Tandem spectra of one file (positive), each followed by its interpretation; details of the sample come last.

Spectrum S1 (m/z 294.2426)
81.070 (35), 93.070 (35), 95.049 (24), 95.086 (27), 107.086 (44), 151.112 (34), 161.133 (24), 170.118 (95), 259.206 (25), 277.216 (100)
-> The ion is C18H32NO2+. Confidence 0.98. Observed at 11.5 min.
Annotated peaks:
- 277.216 C18H29O2+ loss of NH3
- 259.206 C18H27O+ loss of H2O + NH3
- 170.118 C9H16NO2+
- 161.133 C12H17+
- 151.112 C10H15O+
- 107.086 C8H11+
- 95.086 C7H11+
- 95.049 C6H7O+
- 93.070 C7H9+
- 81.070 C6H9+

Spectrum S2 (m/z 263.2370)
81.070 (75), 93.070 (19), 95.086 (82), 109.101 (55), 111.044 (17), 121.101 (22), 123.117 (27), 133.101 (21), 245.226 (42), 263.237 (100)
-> The ion is C18H31O+. Class: Fatty Acyls. Confidence 1.00. Observed at 11.5 min.
Annotated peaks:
- 263.237 C18H31O+ precursor
- 245.226 C18H29+ loss of H2O
- 133.101 C10H13+
- 123.117 C9H15+
- 121.101 C9H13+
- 109.101 C8H13+
- 95.086 C7H11+
- 93.070 C7H9+
- 81.070 C6H9+

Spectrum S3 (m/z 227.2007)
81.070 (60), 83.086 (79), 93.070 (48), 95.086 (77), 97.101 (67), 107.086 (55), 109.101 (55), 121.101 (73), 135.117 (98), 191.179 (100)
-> C14H27O2+; most likely C14H26O2 as [M+H]+. No structure assigned. Confidence 0.96. Observed at 11.5 min.
Annotated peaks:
- 191.179 C14H23+ loss of 2 H2O
- 121.101 C9H13+
- 109.101 C8H13+
- 107.086 C8H11+
- 97.101 C7H13+
- 95.086 C7H11+
- 93.070 C7H9+
- 83.086 C6H11+
- 81.070 C6H9+
Chance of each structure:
- 0.25 delta-Tetradecalactone, CCCCCCCCCC1CCCC(=O)O1 as [M+H]+
- 0.07 gamma-Tetradecalactone, CCCCCCCCCCC1CCC(=O)O1 as [M+H]+
- 0.06 hydroxytetradecanoate, CCCCCCCCCCCC(O)CC(=O)O as [M+H-H2O]+
- 0.62 other

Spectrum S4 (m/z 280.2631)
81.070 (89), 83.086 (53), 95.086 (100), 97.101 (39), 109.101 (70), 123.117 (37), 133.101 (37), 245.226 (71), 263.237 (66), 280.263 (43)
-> The ion is C18H34NO+. Class: Fatty Acyls. Confidence 0.99. Observed at 11.5 min.
Annotated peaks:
- 280.263 C18H34NO+ precursor
- 263.237 C18H31O+ loss of NH3
- 245.226 C18H29+ loss of H2O + NH3
- 133.101 C10H13+
- 123.117 C9H15+
- 109.101 C8H13+
- 97.101 C7H13+
- 95.086 C7H11+
- 83.086 C6H11+
- 81.070 C6H9+

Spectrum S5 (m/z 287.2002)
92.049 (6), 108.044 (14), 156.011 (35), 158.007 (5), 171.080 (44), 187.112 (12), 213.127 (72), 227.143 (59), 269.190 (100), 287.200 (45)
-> The ion is C19H27O2+. Class: Prenol lipids. Confidence 1.00. Observed at 11.5 min.
Annotated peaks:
- 287.200 C19H27O2+ precursor
- 269.190 C19H25O+ loss of H2O
- 227.143 C16H19O+ loss of C3H8O
- 213.127 C15H17O+ loss of C4H10O
- 187.112 C13H15O+
- 171.080 C12H11O+

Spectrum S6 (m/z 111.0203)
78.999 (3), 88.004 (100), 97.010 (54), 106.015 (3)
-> Unassigned. Observed at 11.5 min.

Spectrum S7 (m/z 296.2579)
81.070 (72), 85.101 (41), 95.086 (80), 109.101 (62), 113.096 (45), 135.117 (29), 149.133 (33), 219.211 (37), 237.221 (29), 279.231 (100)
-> The ion is C18H34NO2+. Confidence 1.00. Observed at 11.5 min.
Annotated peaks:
- 279.231 C18H31O2+ loss of NH3
- 237.221 C16H29O+ loss of C2H5NO
- 219.211 C16H27+ loss of C2H7NO2
- 149.133 C11H17+
- 135.117 C10H15+
- 113.096 C7H13O+
- 109.101 C8H13+
- 95.086 C7H11+
- 85.101 C6H13+
- 81.070 C6H9+

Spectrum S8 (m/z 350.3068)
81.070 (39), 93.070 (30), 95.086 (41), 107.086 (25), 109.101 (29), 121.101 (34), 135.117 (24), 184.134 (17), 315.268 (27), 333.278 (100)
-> The ion is C22H40NO2+. Confidence 1.00. Observed at 11.6 min.
Annotated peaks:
- 333.278 C22H37O2+ loss of NH3
- 315.268 C22H35O+ loss of H2O + NH3
- 184.134 C10H18NO2+
- 135.117 C10H15+
- 121.101 C9H13+
- 109.101 C8H13+
- 107.086 C8H11+
- 95.086 C7H11+
- 93.070 C7H9+
- 81.070 C6H9+

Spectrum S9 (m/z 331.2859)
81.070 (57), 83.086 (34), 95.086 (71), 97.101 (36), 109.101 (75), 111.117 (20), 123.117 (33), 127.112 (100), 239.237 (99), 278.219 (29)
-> C19H39O4+; most likely C19H38O4 as [M+H]+. No structure assigned. Confidence 0.91. Observed at 11.6 min.
Annotated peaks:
- 239.237 C16H31O+ loss of C3H8O3
- 127.112 C8H15O+
- 123.117 C9H15+
- 111.117 C8H15+
- 109.101 C8H13+
- 97.101 C7H13+
- 95.086 C7H11+
- 83.086 C6H11+
- 81.070 C6H9+

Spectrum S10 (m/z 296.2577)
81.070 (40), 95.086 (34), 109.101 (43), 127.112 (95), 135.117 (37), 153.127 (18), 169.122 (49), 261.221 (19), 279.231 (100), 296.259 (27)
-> The ion is C18H34NO2+. Confidence 0.98. Observed at 11.6 min.
Annotated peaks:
- 296.259 C18H34NO2+ precursor
- 279.231 C18H31O2+ loss of NH3
- 261.221 C18H29O+ loss of H2O + NH3
- 169.122 C10H17O2+
- 153.127 C10H17O+
- 135.117 C10H15+
- 127.112 C8H15O+
- 109.101 C8H13+
- 95.086 C7H11+
- 81.070 C6H9+

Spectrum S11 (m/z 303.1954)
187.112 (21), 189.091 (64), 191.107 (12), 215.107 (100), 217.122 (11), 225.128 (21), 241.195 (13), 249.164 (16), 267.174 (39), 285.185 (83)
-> The ion is C19H27O3+. Confidence 1.00. Observed at 11.7 min.
Annotated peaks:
- 285.185 C19H25O2+ loss of H2O
- 267.174 C19H23O+ loss of 2 H2O
- 249.164 C19H21+ loss of 3 H2O
- 241.195 C18H25+ loss of CH2O3
- 225.128 C16H17O+ loss of C3H10O2
- 217.122 C14H17O2+ loss of C5H10O
- 215.107 C14H15O2+ loss of C5H12O
- 191.107 C12H15O2+
- 189.091 C12H13O2+
- 187.112 C13H15O+

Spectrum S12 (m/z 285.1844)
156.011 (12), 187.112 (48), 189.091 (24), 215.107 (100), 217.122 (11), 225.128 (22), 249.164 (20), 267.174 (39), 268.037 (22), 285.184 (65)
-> The ion is C19H25O2+. Confidence 1.00. Co-elutes with S11, which gives this ion as a fragment: possibly formed in the source. Observed at 11.7 min.
Annotated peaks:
- 285.184 C19H25O2+ precursor
- 267.174 C19H23O+ loss of H2O
- 249.164 C19H21+ loss of 2 H2O
- 225.128 C16H17O+ loss of C3H8O
- 217.122 C14H17O2+ loss of C5H8
- 215.107 C14H15O2+ loss of C5H10
- 189.091 C12H13O2+ loss of C7H12
- 187.112 C13H15O+ loss of C6H10O

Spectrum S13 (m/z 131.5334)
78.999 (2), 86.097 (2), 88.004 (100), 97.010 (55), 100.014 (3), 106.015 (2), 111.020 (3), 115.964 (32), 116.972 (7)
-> Not annotated. Observed at 11.7 min.

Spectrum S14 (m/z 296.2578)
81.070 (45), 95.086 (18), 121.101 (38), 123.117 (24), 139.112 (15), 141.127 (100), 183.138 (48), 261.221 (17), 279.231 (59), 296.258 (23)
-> The ion is C18H34NO2+. Confidence 1.00. Observed at 11.7 min.
Annotated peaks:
- 296.258 C18H34NO2+ precursor
- 279.231 C18H31O2+ loss of NH3
- 261.221 C18H29O+ loss of H2O + NH3
- 183.138 C11H19O2+
- 141.127 C9H17O+
- 139.112 C9H15O+
- 123.117 C9H15+
- 121.101 C9H13+
- 95.086 C7H11+
- 81.070 C6H9+

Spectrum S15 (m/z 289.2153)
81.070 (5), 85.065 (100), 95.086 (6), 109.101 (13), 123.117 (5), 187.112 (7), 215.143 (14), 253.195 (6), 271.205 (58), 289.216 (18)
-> The ion is C19H29O2+. Confidence 1.00. Observed at 11.8 min.
Annotated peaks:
- 289.216 C19H29O2+ precursor
- 271.205 C19H27O+ loss of H2O
- 253.195 C19H25+ loss of 2 H2O
- 215.143 C15H19O+ loss of C4H10O
- 187.112 C13H15O+
- 123.117 C9H15+
- 109.101 C8H13+
- 95.086 C7H11+
- 85.065 C5H9O+
- 81.070 C6H9+

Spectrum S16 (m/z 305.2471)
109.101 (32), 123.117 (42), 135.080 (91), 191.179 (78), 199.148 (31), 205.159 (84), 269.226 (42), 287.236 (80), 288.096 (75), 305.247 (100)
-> C20H33O2+; most likely C20H32O2 as [M+H]+. No structure assigned. Confidence 0.72. Observed at 11.8 min.
Annotated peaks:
- 305.247 C20H33O2+ precursor
- 287.236 C20H31O+ loss of H2O
- 269.226 C20H29+ loss of 2 H2O
- 205.159 C14H21O+
- 191.179 C14H23+
- 135.080 C9H11O+
- 123.117 C9H15+
- 109.101 C8H13+

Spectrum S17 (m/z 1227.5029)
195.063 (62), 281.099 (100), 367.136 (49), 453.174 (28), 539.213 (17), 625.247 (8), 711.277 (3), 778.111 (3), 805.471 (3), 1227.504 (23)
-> Unknown. Observed at 11.8 min.

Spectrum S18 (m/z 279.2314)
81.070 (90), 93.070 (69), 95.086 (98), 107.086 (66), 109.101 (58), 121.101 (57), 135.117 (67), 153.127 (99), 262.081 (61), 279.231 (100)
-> The ion is C18H31O2+. Confidence 1.00. Observed at 11.8 min.
Annotated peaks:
- 279.231 C18H31O2+ precursor
- 153.127 C10H17O+
- 135.117 C10H15+
- 121.101 C9H13+
- 109.101 C8H13+
- 107.086 C8H11+
- 95.086 C7H11+
- 93.070 C7H9+
- 81.070 C6H9+

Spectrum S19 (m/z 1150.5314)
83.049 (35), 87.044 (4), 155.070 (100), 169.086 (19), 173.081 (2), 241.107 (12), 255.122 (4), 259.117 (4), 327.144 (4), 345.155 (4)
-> Unknown. Observed at 11.8 min.

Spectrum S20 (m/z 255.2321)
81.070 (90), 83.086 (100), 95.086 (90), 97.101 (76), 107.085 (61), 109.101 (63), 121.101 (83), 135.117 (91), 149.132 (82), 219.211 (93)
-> The ion is C16H31O2+. Class: Fatty Acyls. Confidence 1.00. Observed at 11.8 min.
Annotated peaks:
- 219.211 C16H27+ loss of 2 H2O
- 135.117 C10H15+
- 121.101 C9H13+
- 109.101 C8H13+
- 107.085 C8H11+
- 97.101 C7H13+
- 95.086 C7H11+
- 83.086 C6H11+
- 81.070 C6H9+

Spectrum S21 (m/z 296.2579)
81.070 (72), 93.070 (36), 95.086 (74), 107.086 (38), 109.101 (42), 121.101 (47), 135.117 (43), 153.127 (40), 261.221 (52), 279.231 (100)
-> The ion is C18H34NO2+. Confidence 1.00. Observed at 11.8 min.
Annotated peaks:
- 279.231 C18H31O2+ loss of NH3
- 261.221 C18H29O+ loss of H2O + NH3
- 153.127 C10H17O+
- 135.117 C10H15+
- 121.101 C9H13+
- 109.101 C8H13+
- 107.086 C8H11+
- 95.086 C7H11+
- 93.070 C7H9+
- 81.070 C6H9+

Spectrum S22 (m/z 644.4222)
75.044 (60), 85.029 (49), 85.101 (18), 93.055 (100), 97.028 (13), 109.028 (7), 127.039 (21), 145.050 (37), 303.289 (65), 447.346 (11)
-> C30H62NO13+; most likely C30H58O13 as [M+NH4]+. No structure assigned. Class: Glycerolipids. Confidence 0.99. Observed at 11.9 min.
Annotated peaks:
- 447.346 C28H47O4+
- 303.289 C18H39O3+
- 145.050 C6H9O4+
- 127.039 C6H7O3+
- 109.028 C6H5O2+
- 97.028 C5H5O2+
- 93.055 C3H9O3+
- 85.101 C6H13+
- 85.029 C4H5O2+
- 75.044 C3H7O2+
Chance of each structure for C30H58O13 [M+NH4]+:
- 0.13 CCCCCCCCCCCCCCCOCC(O)COC1OC(CO)C(O)C(OC2OC(CO)C(O)C(O)C2O)C1O
- 0.11 GGL 2, CCC(C)CCCCCCCCCCCOCC(O)COC1OC(CO)C(O)C(OC2OC(CO)C(O)C(O)C2O)C1O
- 0.76 other

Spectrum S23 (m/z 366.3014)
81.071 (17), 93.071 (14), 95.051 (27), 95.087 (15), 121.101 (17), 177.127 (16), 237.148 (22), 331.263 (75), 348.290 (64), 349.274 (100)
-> The ion is C22H40NO3+. Confidence 1.00. Observed at 11.9 min.
Annotated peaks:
- 349.274 C22H37O3+ loss of NH3
- 348.290 C22H38NO2+ loss of H2O
- 331.263 C22H35O2+ loss of H2O + NH3
- 237.148 C14H21O3+
- 177.127 C12H17O+
- 121.101 C9H13+

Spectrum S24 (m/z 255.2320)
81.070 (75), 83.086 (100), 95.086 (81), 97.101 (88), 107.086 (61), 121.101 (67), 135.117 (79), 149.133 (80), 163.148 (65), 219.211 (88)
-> The ion is C16H31O2+. Class: Fatty Acyls. Confidence 1.00. Observed at 11.9 min.
Annotated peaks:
- 219.211 C16H27+ loss of 2 H2O
- 135.117 C10H15+
- 121.101 C9H13+
- 107.086 C8H11+
- 97.101 C7H13+
- 95.086 C7H11+
- 83.086 C6H11+
- 81.070 C6H9+

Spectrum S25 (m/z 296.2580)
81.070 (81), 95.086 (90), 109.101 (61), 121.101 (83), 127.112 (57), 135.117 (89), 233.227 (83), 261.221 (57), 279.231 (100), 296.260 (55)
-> The ion is C18H34NO2+. Confidence 1.00. Observed at 11.9 min.
Annotated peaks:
- 296.260 C18H34NO2+ precursor
- 279.231 C18H31O2+ loss of NH3
- 261.221 C18H29O+ loss of H2O + NH3
- 233.227 C17H29+ loss of CH5NO2
- 135.117 C10H15+
- 127.112 C8H15O+
- 121.101 C9H13+
- 109.101 C8H13+
- 95.086 C7H11+
- 81.070 C6H9+

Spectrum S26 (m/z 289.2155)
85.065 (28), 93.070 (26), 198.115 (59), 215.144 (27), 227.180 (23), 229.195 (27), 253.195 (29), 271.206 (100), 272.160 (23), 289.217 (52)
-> The ion is C19H29O2+. Confidence 1.00. Observed at 12.0 min.
Annotated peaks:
- 289.217 C19H29O2+ precursor
- 271.206 C19H27O+ loss of H2O
- 253.195 C19H25+ loss of 2 H2O
- 229.195 C17H25+ loss of C2H4O2
- 227.180 C17H23+ loss of C2H6O2
- 215.144 C15H19O+ loss of C4H10O
- 93.070 C7H9+
- 85.065 C5H9O+

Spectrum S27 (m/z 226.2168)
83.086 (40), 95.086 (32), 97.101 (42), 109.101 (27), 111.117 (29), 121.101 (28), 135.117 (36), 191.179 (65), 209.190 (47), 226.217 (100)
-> Best ion formula, uncertain: C14H28NO+. Confidence 0.85. Observed at 12.0 min.
Annotated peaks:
- 226.217 C14H28NO+ precursor
- 209.190 C14H25O+ loss of NH3
- 191.179 C14H23+ loss of H2O + NH3
- 121.101 C9H13+
- 111.117 C8H15+
- 109.101 C8H13+
- 97.101 C7H13+
- 95.086 C7H11+
- 83.086 C6H11+

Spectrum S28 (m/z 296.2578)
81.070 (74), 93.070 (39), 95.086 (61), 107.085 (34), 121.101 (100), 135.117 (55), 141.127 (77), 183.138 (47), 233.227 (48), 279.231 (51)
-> The ion is C18H34NO2+. Confidence 1.00. Observed at 12.1 min.
Annotated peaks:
- 279.231 C18H31O2+ loss of NH3
- 233.227 C17H29+ loss of CH5NO2
- 183.138 C11H19O2+
- 141.127 C9H17O+
- 135.117 C10H15+
- 121.101 C9H13+
- 107.085 C8H11+
- 95.086 C7H11+
- 93.070 C7H9+
- 81.070 C6H9+

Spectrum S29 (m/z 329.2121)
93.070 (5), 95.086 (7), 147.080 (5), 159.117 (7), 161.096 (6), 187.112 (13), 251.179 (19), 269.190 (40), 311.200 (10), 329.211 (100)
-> The ion is C21H29O3+. Confidence 1.00. Observed at 12.1 min.
Annotated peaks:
- 329.211 C21H29O3+ precursor
- 311.200 C21H27O2+ loss of H2O
- 269.190 C19H25O+ loss of C2H4O2
- 251.179 C19H23+ loss of C2H6O3
- 187.112 C13H15O+
- 161.096 C11H13O+
- 159.117 C12H15+
- 147.080 C10H11O+
- 95.086 C7H11+
- 93.070 C7H9+

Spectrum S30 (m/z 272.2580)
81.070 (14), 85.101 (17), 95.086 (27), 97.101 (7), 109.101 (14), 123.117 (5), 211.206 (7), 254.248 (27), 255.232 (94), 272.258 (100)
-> [M+H]+ of C16H33NO2. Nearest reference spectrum Myristoyl Ethanolamide, CCCCCCCCCCCCCC(=O)NCCO; the fit is partial, so an isomer is as likely. Lipid shorthand: NAE 14:0. The spectrum does not place double bonds or branches. Belongs to Organic nitrogen compounds / Organonitrogen compounds. Observed at 12.1 min.
Annotated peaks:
- 272.258 C16H34NO2+ precursor
- 255.232 C16H31O2+ loss of NH3
- 254.248 C16H32NO+ loss of H2O
- 211.206 C14H27O+ loss of C2H7NO
- 123.117 C9H15+
- 109.101 C8H13+
- 97.101 C7H13+
- 95.086 C7H11+
- 85.101 C6H13+
- 81.070 C6H9+

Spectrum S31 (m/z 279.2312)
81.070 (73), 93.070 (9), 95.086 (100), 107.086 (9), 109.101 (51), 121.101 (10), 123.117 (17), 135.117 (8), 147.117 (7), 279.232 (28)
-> [M+H]+ of C18H30O2. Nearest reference: FA 18:3; the fit is partial. Double-bond position and branching are not determined. Observed at 12.1 min.
Annotated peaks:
- 279.232 C18H31O2+ precursor
- 147.117 C11H15+
- 135.117 C10H15+
- 123.117 C9H15+
- 121.101 C9H13+
- 109.101 C8H13+
- 107.086 C8H11+
- 95.086 C7H11+
- 93.070 C7H9+
- 81.070 C6H9+

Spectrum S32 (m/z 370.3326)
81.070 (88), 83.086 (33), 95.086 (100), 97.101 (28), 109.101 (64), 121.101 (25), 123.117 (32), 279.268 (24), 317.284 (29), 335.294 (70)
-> The ion is C22H44NO3+. Confidence 0.99. Observed at 12.2 min.
Annotated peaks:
- 335.294 C22H39O2+ loss of H2O + NH3
- 317.284 C22H37O+ loss of 2 H2O + NH3
- 279.268 C19H35O+ loss of C3H9NO2
- 123.117 C9H15+
- 121.101 C9H13+
- 109.101 C8H13+
- 97.101 C7H13+
- 95.086 C7H11+
- 83.086 C6H11+
- 81.070 C6H9+

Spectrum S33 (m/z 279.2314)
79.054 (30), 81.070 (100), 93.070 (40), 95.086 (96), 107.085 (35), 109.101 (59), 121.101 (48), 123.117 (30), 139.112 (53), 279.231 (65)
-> The ion is C18H31O2+. Class: Fatty Acyls. Confidence 1.00. Observed at 12.2 min.
Annotated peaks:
- 279.231 C18H31O2+ precursor
- 139.112 C9H15O+
- 123.117 C9H15+
- 121.101 C9H13+
- 109.101 C8H13+
- 107.085 C8H11+
- 95.086 C7H11+
- 93.070 C7H9+
- 81.070 C6H9+
- 79.054 C6H7+

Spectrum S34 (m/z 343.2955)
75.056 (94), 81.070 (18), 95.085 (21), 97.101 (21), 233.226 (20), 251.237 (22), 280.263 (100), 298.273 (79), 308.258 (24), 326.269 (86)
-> The ion is C19H39N2O3+. Confidence 0.99. Observed at 12.3 min.
Annotated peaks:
- 326.269 C19H36NO3+ loss of NH3
- 308.258 C19H34NO2+ loss of H2O + NH3
- 298.273 C18H36NO2+ loss of CH3NO
- 280.263 C18H34NO+ loss of CH5NO2
- 251.237 C17H31O+ loss of C2H8N2O2
- 233.226 C17H29+
- 97.101 C7H13+
- 95.085 C7H11+
- 81.070 C6H9+
- 75.056 C2H7N2O+

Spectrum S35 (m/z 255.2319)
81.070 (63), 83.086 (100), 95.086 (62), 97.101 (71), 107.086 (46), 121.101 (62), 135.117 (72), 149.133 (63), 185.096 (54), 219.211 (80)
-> The ion is C16H31O2+. Class: Fatty Acyls. Confidence 1.00. Observed at 12.3 min.
Annotated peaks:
- 219.211 C16H27+ loss of 2 H2O
- 135.117 C10H15+
- 121.101 C9H13+
- 107.086 C8H11+
- 97.101 C7H13+
- 95.086 C7H11+
- 83.086 C6H11+
- 81.070 C6H9+

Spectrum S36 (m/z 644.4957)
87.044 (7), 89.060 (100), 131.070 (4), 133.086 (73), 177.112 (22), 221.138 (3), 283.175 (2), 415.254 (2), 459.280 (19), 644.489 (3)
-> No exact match. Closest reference: Polidocanol, CCCCCCCCCCCCOCCOCCOCCOCCOCCOCCOCCOCCOCCO ([M+NH4]+ 600.4681), shifted by +44.0262 (+C2H4O). Ion C32H70NO11+, neutral C32H66O11. The formula is firmer than the structure. Observed at 12.3 min.
Annotated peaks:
- 644.489 C32H70NO11+ precursor
- 459.280 C20H43O11+
- 415.254 C18H39O10+
- 283.175 C12H27O7+
- 221.138 C10H21O5+
- 177.112 C8H17O4+
- 133.086 C6H13O3+
- 131.070 C6H11O3+
- 89.060 C4H9O2+
- 87.044 C4H7O2+

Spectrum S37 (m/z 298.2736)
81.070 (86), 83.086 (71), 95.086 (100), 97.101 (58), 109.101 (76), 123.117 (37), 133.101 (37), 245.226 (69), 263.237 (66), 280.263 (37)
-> The ion is C18H36NO2+. Class: Fatty Acyls. Confidence 1.00. Observed at 12.3 min.
Annotated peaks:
- 280.263 C18H34NO+ loss of H2O
- 263.237 C18H31O+ loss of H2O + NH3
- 245.226 C18H29+ loss of 2 H2O + NH3
- 133.101 C10H13+
- 123.117 C9H15+
- 109.101 C8H13+
- 97.101 C7H13+
- 95.086 C7H11+
- 83.086 C6H11+
- 81.070 C6H9+

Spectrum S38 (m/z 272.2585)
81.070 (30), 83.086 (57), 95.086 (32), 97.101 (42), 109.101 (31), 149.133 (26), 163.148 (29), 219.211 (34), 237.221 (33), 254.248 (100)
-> Level 3: related to the [M+H]+ ion of 16-hydroxypalmitic acid, O=C(O)CCCCCCCCCCCCCCCO, with +HN -O (-0.9840 Da). Likely C16H33NO2, observed as [M+H]+. Likely change: O replaced by NH (such as acid to amide). Treat the relationship as a lead only. Observed at 12.3 min.
Annotated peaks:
- 254.248 C16H32NO+ loss of H2O
- 237.221 C16H29O+ loss of H2O + NH3
- 219.211 C16H27+ loss of 2 H2O + NH3
- 149.133 C11H17+
- 109.101 C8H13+
- 97.101 C7H13+
- 95.086 C7H11+
- 83.086 C6H11+
- 81.070 C6H9+
